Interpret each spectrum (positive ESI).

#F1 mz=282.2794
56.0497:12[C3H6N+] 67.0543:11[C5H7+] 69.0699:12[C5H9+] 81.0698:11[C6H9+] 83.0856:7[C6H11+] 95.0857:8[C7H11+] 134.0964:7 252.2687:13[C17H34N+ (CH2O lost)] 264.2680:21[C18H34N+ (H2O lost)] 282.2791:100[C18H36NO+ (precursor)]
Assignment: Ion formula C18H36NO+; adduct and structure open. Confidence 1.00. tR 6.6 min.

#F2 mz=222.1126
58.0654:59[C3H8N+] 59.0732:6 91.0543:39[C7H7+] 107.0491:12[C7H7O+] 118.0413:17[C8H6O+•] 119.0492:49[C8H7O+] 135.0441:37[C8H7O2+ (C4H9NO lost)] 163.0389:15[C9H7O3+ (C3H9N lost)] 178.1227:36[C11H16NO+ (CO2 lost)] 222.1123:100[C12H16NO3+ (precursor)]
Assignment: Ion formula C12H16NO3+; adduct and structure open. Confidence 1.00. tR 6.4 min.

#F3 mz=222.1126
58.0654:47[C3H8N+] 59.0732:8 91.0542:39[C7H7+] 107.0493:9[C7H7O+] 118.0414:22[C8H6O+•] 119.0492:42[C8H7O+] 135.0441:35[C8H7O2+ (C4H9NO lost)] 163.0390:21[C9H7O3+ (C3H9N lost)] 178.1226:31[C11H16NO+ (CO2 lost)] 222.1123:100[C12H16NO3+ (precursor)]
Assignment: Ion formula C12H16NO3+; adduct and structure open. Confidence 1.00. tR 6.4 min.

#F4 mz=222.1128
58.0653:51[C3H8N+] 59.0730:7 91.0542:24[C7H7+] 107.0492:7[C7H7O+] 118.0415:11[C8H6O+•] 119.0492:54[C8H7O+] 135.0439:29[C8H7O2+ (C4H9NO lost)] 163.0391:10[C9H7O3+ (C3H9N lost)] 178.1227:31[C11H16NO+ (CO2 lost)] 222.1125:100[C12H16NO3+ (precursor)]
Assignment: Ion formula C12H16NO3+; adduct and structure open. Confidence 1.00. tR 6.6 min.

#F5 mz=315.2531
55.0545:15[C4H7+] 69.0699:40[C5H9+] 81.0699:25[C6H9+] 93.0699:26[C7H9+] 95.0856:18[C7H11+] 97.0649:15[C6H9O+] 121.1013:60[C9H13+] 139.1118:55[C9H15O+] 203.1279:100[C10H19O4+] 259.1910:42[C14H27O4+ (piece *OC(=O)CCCCCCCCC(=O)OCCCC)]
Assignment: C18H34O4, seen as [M+H]+. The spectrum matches Dibutyl sebacate, CCCCOC(=O)CCCCCCCCC(=O)OCCCC (MSI level 2). No standard was run, so an isomer is possible. tR 6.5 min.

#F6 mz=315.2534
69.0700:32[C5H9+] 79.0543:13[C6H7+] 81.0698:22[C6H9+] 93.0698:23[C7H9+] 95.0856:12[C7H11+] 97.1012:19[C7H13+] 121.1013:56[C9H13+] 139.1118:49[C9H15O+] 203.1278:100[C10H19O4+] 259.1898:32[C14H27O4+ (piece *OC(=O)CCCCCCCCC(=O)OCCCC)]
Assignment: Level 2: Dibutyl sebacate | C18H34O4 | [M+H]+ | CCCCOC(=O)CCCCCCCCC(=O)OCCCC. tR 6.5 min.

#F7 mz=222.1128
58.0654:46[C3H8N+] 59.0731:8 91.0543:40[C7H7+] 107.0494:8[C7H7O+] 118.0413:15[C8H6O+•] 119.0492:51[C8H7O+] 135.0442:27[C8H7O2+ (C4H9NO lost)] 163.0385:15[C9H7O3+ (C3H9N lost)] 178.1227:39[C11H16NO+ (CO2 lost)] 222.1124:100[C12H16NO3+ (precursor)]
Assignment: Ion formula C12H16NO3+; adduct and structure open. Confidence 1.00. tR 6.5 min.

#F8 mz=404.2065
69.0336:12[C4H5O+] 83.0490:3 91.0545:4 93.0699:12[C7H9+] 105.0699:100[C8H9+] 111.0438:3 121.0649:40[C8H9O+] 129.0545:6[C6H9O3+] 147.0652:5[C6H11O4+] 267.1217:3
Assignment: Ion C22H30NO6+, likely [M+NH4]+ of C22H26O6; structure open. Confidence 0.97. tR 6.4 min.
Structure candidates for C22H26O6 [M+NH4]+, most likely first: Cc1ccc(C2OC3COC(c4ccc(C)cc4)OC3C(C(O)CO)O2)cc1, p=0.47; Cc1ccc(C2OCC(C(O)C(O)C3COC(c4ccc(C)cc4)O3)O2)cc1, p=0.09; Cc1ccccc1C1OC2COC(c3ccccc3C)OC2C(C(O)CO)O1, p=0.04; Cc1ccc(C2OCC(C3OC(c4ccc(C)cc4)OC3C(O)CO)O2)cc1, p=0.03; other, p=0.37

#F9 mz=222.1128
58.0654:51[C3H8N+] 59.0731:4 91.0544:48[C7H7+] 107.0492:10[C7H7O+] 118.0413:13[C8H6O+•] 119.0492:51[C8H7O+] 135.0442:37[C8H7O2+ (C4H9NO lost)] 163.0392:15[C9H7O3+ (C3H9N lost)] 178.1229:34[C11H16NO+ (CO2 lost)] 222.1125:100[C12H16NO3+ (precursor)]
Assignment: Ion formula C12H16NO3+; adduct and structure open. Confidence 1.00. tR 6.5 min.

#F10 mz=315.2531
69.0700:39[C5H9+] 79.0541:20[C6H7+] 81.0699:29[C6H9+] 93.0699:27[C7H9+] 95.0854:18[C7H11+] 97.1012:17[C7H13+] 121.1012:52[C9H13+] 139.1118:67[C9H15O+] 203.1275:100[C10H19O4+] 259.1902:49[C14H27O4+ (piece *OC(=O)CCCCCCCCC(=O)OCCCC)]
Assignment: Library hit: Dibutyl sebacate; C18H34O4; [M+H]+; CCCCOC(=O)CCCCCCCCC(=O)OCCCC. tR 6.4 min.

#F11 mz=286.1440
69.0700:13[C5H9+] 112.0757:11[C6H10NO+ (piece *C(=O)N1CCCCC1)] 115.0544:30[C9H7+] 135.0443:36[C8H7O2+] 143.0492:24[C10H7O+] 159.0437:7[C10H7O2+] 171.0437:13[C11H7O2+] 201.0548:100[C12H9O3+ (piece *C(=O)C=CC=Cc1ccc2c(c1)OCO2)] 281.9002:6 286.1436:79[C17H20NO3+ (precursor)]
Assignment: C17H19NO3, seen as [M+H]+. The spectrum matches Piperine, O=C(C=CC=Cc1ccc2c(c1)OCO2)N1CCCCC1 (MSI level 2). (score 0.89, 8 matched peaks). tR 6.5 min.

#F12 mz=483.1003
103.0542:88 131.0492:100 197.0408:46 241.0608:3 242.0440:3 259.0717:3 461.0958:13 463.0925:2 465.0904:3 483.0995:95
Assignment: Not annotated. tR 6.5 min.

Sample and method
Source: Homo sapiens
Mass spectrometer: Q Exactive
Clinical group: cystic fibrosis
Treatment: before Trikafta
Study: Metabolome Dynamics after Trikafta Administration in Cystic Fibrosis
